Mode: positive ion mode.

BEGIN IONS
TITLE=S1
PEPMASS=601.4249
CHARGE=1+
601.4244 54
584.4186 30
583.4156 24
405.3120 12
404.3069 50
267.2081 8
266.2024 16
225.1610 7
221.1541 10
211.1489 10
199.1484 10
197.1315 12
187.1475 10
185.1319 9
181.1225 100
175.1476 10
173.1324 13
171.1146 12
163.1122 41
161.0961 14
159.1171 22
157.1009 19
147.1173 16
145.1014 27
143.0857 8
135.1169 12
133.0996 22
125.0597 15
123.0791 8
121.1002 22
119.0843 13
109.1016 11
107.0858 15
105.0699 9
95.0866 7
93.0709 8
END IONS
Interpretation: The ion is C40H57O4+. Class: Prenol lipids. Observed at 806 s.
Assigned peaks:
m/z 601.4244 precursor
m/z 584.4186 C40H56O3+•
m/z 583.4156 C40H55O3+ (loss of H2O)
m/z 404.3069 C29H40O+•
m/z 266.2024 C20H26+•
m/z 199.1484 C15H19+
m/z 197.1315 C15H17+
m/z 187.1475 C14H19+
m/z 185.1319 C14H17+
m/z 181.1225 C11H17O2+
m/z 175.1476 C13H19+
m/z 173.1324 C13H17+
m/z 163.1122 C11H15O+
m/z 161.0961 C11H13O+
m/z 159.1171 C12H15+
m/z 157.1009 C12H13+
m/z 147.1173 C11H15+
m/z 145.1014 C11H13+
m/z 143.0857 C11H11+
m/z 125.0597 C7H9O2+
m/z 119.0843 C9H11+
m/z 109.1016 C8H13+
m/z 107.0858 C8H11+
m/z 105.0699 C8H9+

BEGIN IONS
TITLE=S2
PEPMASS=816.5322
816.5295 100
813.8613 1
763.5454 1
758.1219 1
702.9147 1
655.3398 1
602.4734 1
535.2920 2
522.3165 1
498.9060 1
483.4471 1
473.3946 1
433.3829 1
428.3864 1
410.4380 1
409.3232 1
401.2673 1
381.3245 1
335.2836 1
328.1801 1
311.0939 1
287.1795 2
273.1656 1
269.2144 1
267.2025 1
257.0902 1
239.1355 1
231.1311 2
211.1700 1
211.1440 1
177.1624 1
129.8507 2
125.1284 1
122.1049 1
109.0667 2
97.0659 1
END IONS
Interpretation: Not annotated. Observed at 807 s.

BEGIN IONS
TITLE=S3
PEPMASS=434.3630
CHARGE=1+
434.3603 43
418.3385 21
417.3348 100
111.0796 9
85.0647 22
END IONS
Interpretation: Ion formula probably C27H48NO3+. Observed at 808 s.
Assigned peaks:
m/z 434.3603 precursor
m/z 417.3348 C27H45O3+ (loss of NH3)
m/z 111.0796 C7H11O+
m/z 85.0647 C5H9O+

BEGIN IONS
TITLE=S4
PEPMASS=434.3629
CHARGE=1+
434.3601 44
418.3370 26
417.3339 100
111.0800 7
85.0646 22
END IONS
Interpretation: Ion formula probably C27H48NO3+. Observed at 809 s.
Assigned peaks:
m/z 434.3601 precursor
m/z 417.3339 C27H45O3+ (loss of NH3)
m/z 111.0800 C7H11O+
m/z 85.0646 C5H9O+

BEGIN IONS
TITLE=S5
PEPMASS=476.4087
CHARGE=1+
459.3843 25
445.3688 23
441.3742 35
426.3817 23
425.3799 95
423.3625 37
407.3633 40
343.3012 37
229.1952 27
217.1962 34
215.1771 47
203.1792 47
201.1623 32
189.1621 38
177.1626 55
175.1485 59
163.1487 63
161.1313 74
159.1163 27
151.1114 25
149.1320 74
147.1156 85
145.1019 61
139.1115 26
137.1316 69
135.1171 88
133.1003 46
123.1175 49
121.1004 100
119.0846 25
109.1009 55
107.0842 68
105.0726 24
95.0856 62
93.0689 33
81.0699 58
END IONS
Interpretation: Ion C30H54NO3+, likely [M+NH4]+ of C30H50O3; structure open. Observed at 818 s.
Assigned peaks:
m/z 423.3625 C30H47O+ (loss of 2 H2O + NH3)
m/z 229.1952 C17H25+
m/z 203.1792 C15H23+
m/z 201.1623 C15H21+
m/z 177.1626 C13H21+
m/z 175.1485 C13H19+
m/z 163.1487 C12H19+
m/z 159.1163 C12H15+
m/z 151.1114 C10H15O+
m/z 147.1156 C11H15+
m/z 139.1115 C9H15O+
m/z 137.1316 C10H17+
m/z 119.0846 C9H11+
m/z 109.1009 C8H13+
m/z 95.0856 C7H11+
m/z 93.0689 C7H9+
m/z 81.0699 C6H9+

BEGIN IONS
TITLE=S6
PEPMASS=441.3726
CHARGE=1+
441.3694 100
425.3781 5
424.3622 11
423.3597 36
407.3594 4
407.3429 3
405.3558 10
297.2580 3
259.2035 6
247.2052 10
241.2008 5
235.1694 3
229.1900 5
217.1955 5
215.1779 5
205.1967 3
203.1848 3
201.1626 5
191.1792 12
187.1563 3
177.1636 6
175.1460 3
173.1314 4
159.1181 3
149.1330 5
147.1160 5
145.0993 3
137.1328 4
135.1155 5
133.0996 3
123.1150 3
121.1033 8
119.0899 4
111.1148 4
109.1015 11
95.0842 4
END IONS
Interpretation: The ion is C30H49O2+. Class: Prenol lipids. Observed at 821 s.
Assigned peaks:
m/z 441.3694 precursor
m/z 423.3597 C30H47O+ (loss of H2O)
m/z 297.2580 C22H33+ (loss of C8H16O2)
m/z 247.2052 C17H27O+ (loss of C13H22O)
m/z 235.1694 C15H23O2+
m/z 217.1955 C16H25+
m/z 215.1779 C16H23+
m/z 201.1626 C15H21+
m/z 191.1792 C14H23+
m/z 177.1636 C13H21+
m/z 173.1314 C13H17+
m/z 147.1160 C11H15+
m/z 137.1328 C10H17+
m/z 109.1015 C8H13+
Structure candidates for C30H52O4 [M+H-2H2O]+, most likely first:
Protopanaxatriol, CC(C)=CCCC(C)(O)C1CCC2(C)C1C(O)CC1C3(C)CCC(O)C(C)(C)C3C(O)CC12C (0.30)
something else (0.70)

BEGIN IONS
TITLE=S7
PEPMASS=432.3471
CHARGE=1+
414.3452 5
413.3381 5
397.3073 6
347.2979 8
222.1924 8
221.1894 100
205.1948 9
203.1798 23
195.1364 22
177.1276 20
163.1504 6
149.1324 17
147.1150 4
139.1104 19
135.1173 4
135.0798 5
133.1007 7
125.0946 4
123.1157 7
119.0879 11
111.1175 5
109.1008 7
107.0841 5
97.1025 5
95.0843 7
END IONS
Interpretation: The ion is C27H46NO3+. Observed at 823 s.
Assigned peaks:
m/z 221.1894 C15H25O+
m/z 205.1948 C15H25+
m/z 203.1798 C15H23+
m/z 177.1276 C12H17O+
m/z 135.0798 C9H11O+
m/z 111.1175 C8H15+
m/z 109.1008 C8H13+
m/z 95.0843 C7H11+

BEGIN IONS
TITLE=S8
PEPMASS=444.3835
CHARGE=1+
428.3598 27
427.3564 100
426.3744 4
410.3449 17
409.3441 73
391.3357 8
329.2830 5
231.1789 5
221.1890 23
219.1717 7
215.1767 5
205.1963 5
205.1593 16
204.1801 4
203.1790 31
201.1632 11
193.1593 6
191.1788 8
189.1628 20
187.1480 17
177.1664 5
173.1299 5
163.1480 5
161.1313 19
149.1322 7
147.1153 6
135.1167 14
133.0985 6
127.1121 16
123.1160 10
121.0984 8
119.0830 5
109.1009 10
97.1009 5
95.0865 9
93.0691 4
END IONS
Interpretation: Ion C29H50NO2+, likely [M+NH4]+ of C29H46O2; structure open. Observed at 823 s.
Assigned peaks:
m/z 427.3564 C29H47O2+ (loss of NH3)
m/z 409.3441 C29H45O+ (loss of H2O + NH3)
m/z 391.3357 C29H43+ (loss of 2 H2O + NH3)
m/z 329.2830 C23H37O+ (loss of C6H13NO)
m/z 221.1890 C15H25O+
m/z 203.1790 C15H23+
m/z 201.1632 C15H21+
m/z 191.1788 C14H23+
m/z 189.1628 C14H21+
m/z 187.1480 C14H19+
m/z 163.1480 C12H19+
m/z 127.1121 C8H15O+
m/z 109.1009 C8H13+
m/z 97.1009 C7H13+
m/z 93.0691 C7H9+

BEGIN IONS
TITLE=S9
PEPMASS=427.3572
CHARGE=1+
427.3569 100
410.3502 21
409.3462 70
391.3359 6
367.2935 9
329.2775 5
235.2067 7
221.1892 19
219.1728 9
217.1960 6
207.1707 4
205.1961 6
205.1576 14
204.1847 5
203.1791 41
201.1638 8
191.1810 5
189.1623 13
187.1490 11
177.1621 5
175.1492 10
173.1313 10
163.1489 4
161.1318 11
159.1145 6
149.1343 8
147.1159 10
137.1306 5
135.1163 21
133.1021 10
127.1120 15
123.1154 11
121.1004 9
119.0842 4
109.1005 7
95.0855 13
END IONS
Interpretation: The ion is C29H47O2+. Observed at 824 s.
Assigned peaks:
m/z 427.3569 precursor
m/z 409.3462 C29H45O+ (loss of H2O)
m/z 391.3359 C29H43+ (loss of 2 H2O)
m/z 221.1892 C15H25O+
m/z 219.1728 C15H23O+
m/z 205.1576 C14H21O+
m/z 203.1791 C15H23+
m/z 201.1638 C15H21+
m/z 189.1623 C14H21+
m/z 173.1313 C13H17+
m/z 147.1159 C11H15+
m/z 127.1120 C8H15O+
m/z 109.1005 C8H13+
m/z 95.0855 C7H11+

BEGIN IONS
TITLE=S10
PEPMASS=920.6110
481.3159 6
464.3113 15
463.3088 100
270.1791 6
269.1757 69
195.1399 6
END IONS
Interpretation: Not annotated. Observed at 835 s.

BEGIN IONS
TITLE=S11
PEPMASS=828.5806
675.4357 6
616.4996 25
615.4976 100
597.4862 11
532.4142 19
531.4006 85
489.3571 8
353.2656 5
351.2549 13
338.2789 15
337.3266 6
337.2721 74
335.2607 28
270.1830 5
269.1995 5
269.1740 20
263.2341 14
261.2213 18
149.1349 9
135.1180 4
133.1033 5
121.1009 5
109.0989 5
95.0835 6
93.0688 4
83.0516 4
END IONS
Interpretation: No annotation. Observed at 840 s.

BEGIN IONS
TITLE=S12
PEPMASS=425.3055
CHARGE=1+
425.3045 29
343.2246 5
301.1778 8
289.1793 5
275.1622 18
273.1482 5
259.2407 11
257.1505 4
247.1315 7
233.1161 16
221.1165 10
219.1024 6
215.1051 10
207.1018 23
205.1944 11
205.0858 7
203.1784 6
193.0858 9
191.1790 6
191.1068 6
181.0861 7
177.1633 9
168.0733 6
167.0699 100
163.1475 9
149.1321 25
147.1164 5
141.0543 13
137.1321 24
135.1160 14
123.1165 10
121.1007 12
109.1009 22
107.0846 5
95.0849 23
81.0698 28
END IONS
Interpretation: The ion is C28H41O3+. Class: Prenol lipids. Observed at 845 s.
Assigned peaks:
m/z 425.3045 precursor
m/z 343.2246 C22H31O3+ (loss of C6H10)
m/z 301.1778 C19H25O3+ (loss of C9H16)
m/z 289.1793 C18H25O3+ (loss of C10H16)
m/z 273.1482 C17H21O3+ (loss of C11H20)
m/z 259.2407 C19H31+ (loss of C9H10O3)
m/z 247.1315 C15H19O3+ (loss of C13H22)
m/z 233.1161 C14H17O3+ (loss of C14H24)
m/z 221.1165 C13H17O3+
m/z 207.1018 C12H15O3+
m/z 205.1944 C15H25+
m/z 205.0858 C12H13O3+
m/z 203.1784 C15H23+
m/z 193.0858 C11H13O3+
m/z 191.1790 C14H23+
m/z 191.1068 C12H15O2+
m/z 181.0861 C10H13O3+
m/z 177.1633 C13H21+
m/z 167.0699 C9H11O3+
m/z 163.1475 C12H19+
m/z 147.1164 C11H15+
m/z 141.0543 C7H9O3+
m/z 137.1321 C10H17+
m/z 109.1009 C8H13+
m/z 107.0846 C8H11+
m/z 95.0849 C7H11+
m/z 81.0698 C6H9+
Structure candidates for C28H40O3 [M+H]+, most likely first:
COC1=CC(=O)C(C)=C(CC=C(C)CCC=C(C)CCC=C(C)CCC=C(C)C)C1=O (0.26)
something else (0.74)

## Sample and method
Sample origin: Euphorbia hirta
Instrument: Maxis II q-TOF
Preparation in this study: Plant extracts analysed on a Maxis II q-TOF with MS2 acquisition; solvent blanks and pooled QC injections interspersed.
Study: Various plant parts
MassIVE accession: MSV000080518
